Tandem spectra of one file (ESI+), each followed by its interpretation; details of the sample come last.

{"Spectrum": 1, "Energy": 50, "PrecursorCharge": "1+", "PrecMz": 228.1703, "msms": [[70.065, 50, "C4H8N+"], [72.081, 50, "C4H10N+"], [84.081, 88, "C5H10N+"], [99.092, 46, "C5H11N2+"], [112.076, 26, "C6H10NO+"], [127.087, 53, "C6H11N2O+"], [183.149, 39, "C10H19N2O+"], [211.144, 100, "C11H19N2O2+"]]}
-> Composition C11H22N3O2+; not identified further. Observed at 1184 s.

{"Spectrum": 2, "Energy": 50, "PrecursorCharge": "1+", "PrecMz": 452.3209, "msms": [[57.070, 47, "C4H9+"], [71.014, 53], [89.060, 100, "C4H9O2+"], [111.044, 56, "C6H7O2+"], [155.070, 99, "C8H11O3+"], [235.176, 54], [428.232, 46]]}
-> Composition C22H46NO8+; not identified further. Observed at 1185 s.

{"Spectrum": 3, "Energy": 50, "PrecursorCharge": "1+", "PrecMz": 225.1230, "msms": [[58.065, 93, "C3H8N+"], [68.050, 58, "C4H6N+"], [70.065, 74, "C4H8N+"], [86.096, 88, "C5H12N+"], [153.139, 62, "C9H17N2+"], [181.134, 100, "C10H17N2O+"]]}
-> Composition C11H17N2O3+; not identified further. Observed at 1185 s.

{"Spectrum": 4, "Energy": 50, "PrecursorCharge": "1+", "PrecMz": 158.1172, "msms": [[44.049, 16, "C2H6N+"], [56.049, 42, "C3H6N+"], [69.070, 22, "C5H9+"], [86.097, 16, "C5H12N+"], [112.076, 33, "C6H10NO+"], [112.112, 100, "C7H14N+"], [158.118, 31, "precursor"]]}
-> Ion C8H16NO2+, likely [M+H]+ of C8H15NO2; structure open. Observed at 1185 s.
Possible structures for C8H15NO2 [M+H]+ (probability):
  2-(ethenylamino)-4-methylpentanoic acid, C=CNC(CC(C)C)C(=O)O: 19%
  2-methyl-4-(2-methylpropyl)-1,3-oxazolidin-5-one, CC(C)CC1NC(C)OC1=O: 9%
  2-(pentylideneamino)propanoic acid, CCCCC=NC(C)C(=O)O: 6%
  C=CNC(C(=O)O)C(C)CC (in silico): 5%
  other: 61%

{"Spectrum": 5, "Energy": 50, "PrecursorCharge": "1+", "PrecMz": 254.1494, "msms": [[68.050, 27], [70.065, 81, "C4H8N+"], [195.113, 75, "C10H15N2O2+"], [209.129, 100, "C11H17N2O2+"], [226.155, 34, "C11H20N3O2+"], [238.133, 28]]}
-> Ion C12H20N3O3+, likely [M+H]+ of C12H19N3O3; structure open. Observed at 1185 s.

{"Spectrum": 6, "Energy": 50, "PrecursorCharge": "1+", "PrecMz": 144.1016, "msms": [[70.065, 58, "C4H8N+"], [98.060, 65, "C5H8NO+"], [98.096, 100, "C6H12N+"], [144.102, 37, "precursor"]]}
-> Composition C7H14NO2+; not identified further. Likely class: Carboxylic acids and derivatives. Observed at 1185 s.

{"Spectrum": 7, "Energy": 50, "PrecursorCharge": "1+", "PrecMz": 243.1698, "msms": [[70.065, 38, "C4H8N+"], [74.894, 18], [76.019, 17], [84.081, 62, "C5H10N+"], [86.096, 45, "C5H12N+"], [98.060, 82, "C5H8NO+"], [98.096, 100, "C6H12N+"]]}
-> Composition C12H23N2O3+; not identified further. Observed at 1185 s.

{"Spectrum": 8, "Energy": 50, "PrecursorCharge": "1+", "PrecMz": 126.0547, "msms": [[70.065, 87, "C4H8N+"], [98.060, 65, "C5H8NO+"], [109.074, 47], [126.055, 100, "precursor"]]}
-> Composition C6H8NO2+; not identified further. Observed at 1185 s.

{"Spectrum": 9, "Energy": 50, "PrecursorCharge": "1+", "PrecMz": 120.0805, "msms": [[42.034, 2], [56.049, 13, "C3H6N+"], [74.060, 11], [77.038, 3, "C6H5+"], [91.054, 4, "C7H7+"], [93.070, 8, "C7H9+"], [102.055, 2], [103.054, 47, "C8H7+"], [120.081, 100, "precursor"]]}
-> Composition C8H10N+; not identified further. May be an in-source fragment. Observed at 1186 s.

{"Spectrum": 10, "Energy": 50, "PrecursorCharge": "1+", "PrecMz": 131.1176, "msms": [[41.039, 11, "C3H5+"], [46.029, 22, "CH4NO+"], [58.029, 28, "C2H4NO+"], [61.902, 7], [69.070, 52, "C5H9+"], [85.048, 13], [85.084, 17], [86.096, 100, "C5H12N+"], [103.054, 26], [114.091, 56, "C6H12NO+"], [131.118, 21, "precursor"]]}
-> Ion C6H15N2O+, likely [M+H]+ of C6H14N2O; structure open. Likely class: Carboxylic acids and derivatives. Observed at 1186 s.
Possible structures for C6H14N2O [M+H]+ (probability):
  N-(5-aminopentyl)formamide, NCCCCCNC=O: 45%
  other: 55%

{"Spectrum": 11, "Energy": 50, "PrecursorCharge": "1+", "PrecMz": 133.0314, "msms": [[44.979, 35, "CHS+"], [53.039, 11, "C4H5+"], [57.033, 19, "C3H5O+"], [58.995, 18, "C2H3S+"], [61.010, 89, "C2H5S+"], [68.911, 7], [77.005, 7, "C2H5OS+"], [85.010, 7, "C4H5S+"], [85.028, 15, "C4H5O2+"], [86.096, 7], [87.026, 100, "C4H7S+"], [87.099, 32], [91.021, 7, "C3H7OS+"], [133.031, 33, "precursor"]]}
-> Composition C5H9O2S+; not identified further. Observed at 1186 s.

{"Spectrum": 12, "Energy": 50, "PrecursorCharge": "1+", "PrecMz": 219.1336, "msms": [[60.044, 86, "C2H6NO+"], [72.081, 36, "C4H10N+"], [74.060, 100, "C3H8NO+"], [86.097, 52, "C5H12N+"], [144.068, 29]]}
-> Ion C9H19N2O4+, likely [M+H]+ of C9H18N2O4; structure open. Likely class: Carboxylic acids and derivatives. Observed at 1186 s.

{"Spectrum": 13, "Energy": 50, "PrecursorCharge": "1+", "PrecMz": 241.1543, "msms": [[54.034, 20, "C3H4N+"], [55.054, 25, "C4H7+"], [70.065, 40, "C4H8N+"], [72.081, 100, "C4H10N+"], [82.065, 26, "C5H8N+"], [86.097, 73, "C5H12N+"], [118.860, 29], [241.153, 25, "precursor"]]}
-> Composition C12H21N2O3+; not identified further. Likely class: Carboxylic acids and derivatives. Observed at 1186 s.

{"Spectrum": 14, "Energy": 50, "PrecursorCharge": "1+", "PrecMz": 211.1073, "msms": [[67.069, 9], [70.065, 93, "C4H8N+"], [72.081, 15, "C4H10N+"], [83.060, 9, "C4H7N2+"], [83.071, 7], [86.096, 18, "C5H12N+"], [98.060, 100, "C5H8NO+"], [111.055, 15, "C5H7N2O+"], [126.055, 10, "C6H8NO2+"], [183.149, 12], [211.107, 10, "precursor"]]}
-> Composition C10H15N2O3+; not identified further. Observed at 1186 s.
Possible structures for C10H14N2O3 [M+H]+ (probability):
  Cyclic-Pro-hyp, O=C1C2CC(O)CN2C(=O)C2CCCN12: 10%
  other: 90%

{"Spectrum": 15, "Energy": 50, "PrecursorCharge": "1+", "PrecMz": 181.0968, "msms": [[70.065, 100, "C4H8N+"], [140.079, 32], [153.139, 50], [181.098, 54, "precursor"]]}
-> Composition C9H13N2O2+; not identified further. Observed at 1186 s.

{"Spectrum": 16, "Energy": 50, "PrecursorCharge": "1+", "PrecMz": 332.3305, "msms": [[58.065, 38, "C3H8N+"], [91.054, 100, "C7H7+"], [240.268, 25, "C16H34N+"], [332.331, 42, "precursor"]]}
-> Benzyl-dimethyl-tetradecylammonium, CCCCCCCCCCCCCC[N+](C)(C)Cc1ccccc1 or a close isomer (C23H42N, [M]+). Likely class: Benzene and substituted derivatives. Observed at 1186 s.
Possible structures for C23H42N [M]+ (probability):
  Benzyl-dimethyl-tetradecylammonium, CCCCCCCCCCCCCC[N+](C)(C)Cc1ccccc1: 97%
  other: 3%

{"Spectrum": 17, "Energy": 50, "PrecursorCharge": "1+", "PrecMz": 304.2994, "msms": [[58.065, 33, "C3H8N+"], [91.054, 100, "C7H7+"], [212.237, 20, "C14H30N+"], [304.300, 30, "precursor"]]}
-> Benzododecinium, CCCCCCCCCCCC[N+](C)(C)Cc1ccccc1 or a close isomer (C21H38N, [M]+). Likely class: Benzene and substituted derivatives. Observed at 1186 s.
Possible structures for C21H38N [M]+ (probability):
  Benzododecinium, CCCCCCCCCCCC[N+](C)(C)Cc1ccccc1: 97%
  other: 3%

{"Spectrum": 18, "Energy": 50, "PrecursorCharge": "1+", "PrecMz": 166.0859, "msms": [[103.054, 15, "C8H7+"], [120.081, 100, "C8H10N+"]]}
-> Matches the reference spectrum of Phenylalanine. Formula C9H11NO2, ion [M+H]+, structure NC(Cc1ccccc1)C(=O)O. Class: Organic acids and derivatives > Carboxylic acids and derivatives. Observed at 1187 s.

{"Spectrum": 19, "Energy": 50, "PrecursorCharge": "1+", "PrecMz": 150.0580, "msms": [[41.998, 6], [56.049, 100, "C3H6N+"], [61.011, 57, "C2H5S+"], [74.024, 8, "C2H4NO2+"], [84.045, 6, "C4H6NO+"], [87.026, 8, "C4H7S+"], [102.055, 8, "C4H8NO2+"], [104.053, 32, "C4H10NS+"], [133.032, 23, "C5H9O2S+"]]}
-> [M+H]+ of Methionine (C5H11NO2S); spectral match. CSCCC(N)C(=O)O Stereochemistry is not determined. Belongs to Organic acids and derivatives / Carboxylic acids and derivatives. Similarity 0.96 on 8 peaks. Observed at 1187 s.

{"Spectrum": 20, "Energy": 50, "PrecursorCharge": "1+", "PrecMz": 243.1335, "msms": [[70.065, 35, "C4H8N+"], [84.044, 17, "C4H6NO+"], [84.081, 57, "C5H10N+"], [86.096, 39, "C5H12N+"], [98.060, 50, "C5H8NO+"], [98.097, 100, "C6H12N+"]]}
-> Composition C11H19N2O4+; not identified further. Observed at 1187 s.

{"Spectrum": 21, "Energy": 50, "PrecursorCharge": "1+", "PrecMz": 189.1231, "msms": [[44.049, 53, "C2H6N+"], [57.025, 36], [72.081, 82, "C4H10N+"], [86.096, 100, "C5H12N+"]]}
-> Ion C8H17N2O3+, likely [M+H]+ of C8H16N2O3; structure open. Likely class: Carboxylic acids and derivatives. Observed at 1187 s.

{"Spectrum": 22, "Energy": 50, "PrecursorCharge": "1+", "PrecMz": 211.1438, "msms": [[55.054, 9, "C4H7+"], [70.065, 100, "C4H8N+"], [72.081, 14, "C4H10N+"], [86.061, 8, "C4H8NO+"], [86.096, 17, "C5H12N+"], [88.103, 10], [98.060, 77, "C5H8NO+"], [111.055, 20, "C5H7N2O+"], [211.143, 17, "precursor"]]}
-> Composition C11H19N2O2+; not identified further. Likely class: Carboxylic acids and derivatives. Observed at 1188 s.

{"Spectrum": 23, "Energy": 50, "PrecursorCharge": "1+", "PrecMz": 103.1227, "msms": [[44.998, 18], [71.097, 21], [86.096, 100, "C5H12N+"]]}
-> Ion C5H15N2+, likely [M+H]+ of C5H14N2; structure open. Likely class: Organonitrogen compounds. Observed at 1188 s.
Possible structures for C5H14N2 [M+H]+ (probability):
  Cadaverine, NCCCCCN: 30%
  Dimethylaminopropylamine, CN(C)CCCN: 6%
  N-Isopropylethylenediamine, CC(C)NCCN: 4%
  other: 60%

{"Spectrum": 24, "Energy": 50, "PrecursorCharge": "1+", "PrecMz": 104.0526, "msms": [[56.049, 100, "C3H6N+"], [57.034, 7], [58.065, 6, "C3H8N+"], [60.081, 5, "C3H10N+"], [61.011, 75, "C2H5S+"]]}
-> Composition C4H10NS+; not identified further. May be an in-source fragment. Observed at 1188 s.

{"Spectrum": 25, "Energy": 50, "PrecursorCharge": "1+", "PrecMz": 270.1807, "msms": [[84.081, 100, "C5H10N+"], [85.039, 22, "C3H5N2O+"], [86.096, 46, "C5H12N+"], [112.076, 77, "C6H10NO+"], [141.102, 34, "C7H13N2O+"], [197.165, 25, "C11H21N2O+"], [211.145, 36], [225.159, 75, "C12H21N2O2+"], [242.186, 34, "C12H24N3O2+"]]}
-> Composition C13H24N3O3+; not identified further. Likely class: Carboxylic acids and derivatives. Observed at 1188 s.

{"Spectrum": 26, "Energy": 50, "PrecursorCharge": "1+", "PrecMz": 209.0917, "msms": [[70.065, 100, "C4H8N+"], [84.044, 67, "C4H6NO+"], [105.968, 13], [123.074, 14], [125.071, 14, "C6H9N2O+"], [181.097, 25, "C9H13N2O2+"]]}
-> Composition C10H13N2O3+; not identified further. Observed at 1188 s.
Possible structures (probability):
  1,7-diazatricyclo[7.3.0.03,7]dodecane-2,6,8-trione, O=C1C2CCC(=O)N2C(=O)C2CCCN12 as [M+H]+: 21%
  Cyclo(Pro-Glu), O=C(O)CCC1NC(=O)C2CCCN2C1=O as [M+H-H2O]+: 10%
  PyroGlu-Pro, O=C1CCC(C(=O)N2CCCC2C(=O)O)N1 as [M+H-H2O]+: 6%
  other: 63%

{"Spectrum": 27, "Energy": 50, "PrecursorCharge": "1+", "PrecMz": 86.0962, "msms": [[41.038, 8, "C3H5+"], [42.034, 2, "C2H4N+"], [43.054, 9, "C3H7+"], [44.049, 30, "C2H6N+"], [57.057, 2], [58.065, 1, "C3H8N+"], [69.070, 12, "C5H9+"], [86.096, 100, "precursor"]]}
-> Composition C5H12N+; not identified further. May be an in-source fragment. Observed at 1188 s.

{"Spectrum": 28, "Energy": 50, "PrecursorCharge": "1+", "PrecMz": 257.1491, "msms": [[70.065, 31, "C4H8N+"], [98.060, 70, "C5H8NO+"], [98.096, 100, "C6H12N+"], [126.055, 13, "C6H8NO2+"], [153.982, 7], [226.080, 6]]}
-> Ion C12H21N2O4+, likely [M+H]+ of C12H20N2O4; structure open. Observed at 1188 s.
Possible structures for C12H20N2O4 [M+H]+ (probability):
  CCC(C)C(NC(=O)CN1CCCC1=O)C(=O)O: 10%
  CC(C)CC(NC(=O)C1CCCN1C=O)C(=O)O (in silico): 6%
  CCC(C)C(NC(=O)C1CCCN1C=O)C(=O)O (in silico): 5%
  CC(C)CC(NC(=O)CN1CCCC1=O)C(=O)O: 3%
  other: 76%

{"Spectrum": 29, "Energy": 50, "PrecursorCharge": "1+", "PrecMz": 235.1186, "msms": [[70.065, 34, "C4H8N+ pyrrolinium (proline/pyrrolidine immonium)"], [82.053, 17], [102.018, 10], [110.071, 100, "C5H8N3+ histidine immonium"], [176.783, 8], [235.119, 81, "precursor"]]}
-> [M+H]+ of C11H14N4O2: Cyclo(his-pro), O=C1C(Cc2cnc[nH]2)N=C(O)C2CCCN12. Likely class: Carboxylic acids and derivatives. Observed at 1188 s.
Possible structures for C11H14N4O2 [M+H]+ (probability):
  Cyclo(his-pro), O=C1C(Cc2cnc[nH]2)N=C(O)C2CCCN12: 96%
  other: 4%

{"Spectrum": 30, "Energy": 50, "PrecursorCharge": "1+", "PrecMz": 226.1546, "msms": [[70.065, 89, "C4H8N+"], [84.081, 34, "C5H10N+"], [125.071, 70, "C6H9N2O+"], [209.128, 100, "C11H17N2O2+"], [211.245, 14], [226.156, 22, "precursor"]]}
-> Composition C11H20N3O2+; not identified further. Likely class: Carboxylic acids and derivatives. Observed at 1188 s.

{"Spectrum": 31, "Energy": 50, "PrecursorCharge": "1+", "PrecMz": 128.0703, "msms": [[55.054, 39, "C4H7+"], [70.065, 30, "C4H8N+"], [82.065, 100, "C5H8N+"], [100.076, 68, "C5H10NO+"], [117.949, 16], [128.071, 48, "precursor"]]}
-> Ion C6H10NO2+, likely [M+H]+ of C6H9NO2; structure open. Observed at 1188 s.

{"Spectrum": 32, "Energy": 50, "PrecursorCharge": "1+", "PrecMz": 195.1124, "msms": [[60.897, 17], [70.065, 100, "C4H8N+"], [84.044, 17, "C4H6NO+"], [98.060, 53, "C5H8NO+"], [195.113, 44, "precursor"]]}
-> Composition C10H15N2O2+; not identified further. Observed at 1189 s.

{"Spectrum": 33, "Energy": 50, "PrecursorCharge": "1+", "PrecMz": 84.0441, "msms": [[41.038, 13, "C3H5+"], [42.034, 11, "C2H4N+"], [52.973, 11], [56.049, 100, "C3H6N+"], [57.037, 10], [84.044, 90, "precursor"]]}
-> Composition C4H6NO+; not identified further. Observed at 1189 s.

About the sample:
Acquired on: Thermo Orbitrap Exploris 240
Run type: pooled QC
Run details: material: Bacterial cells
Title: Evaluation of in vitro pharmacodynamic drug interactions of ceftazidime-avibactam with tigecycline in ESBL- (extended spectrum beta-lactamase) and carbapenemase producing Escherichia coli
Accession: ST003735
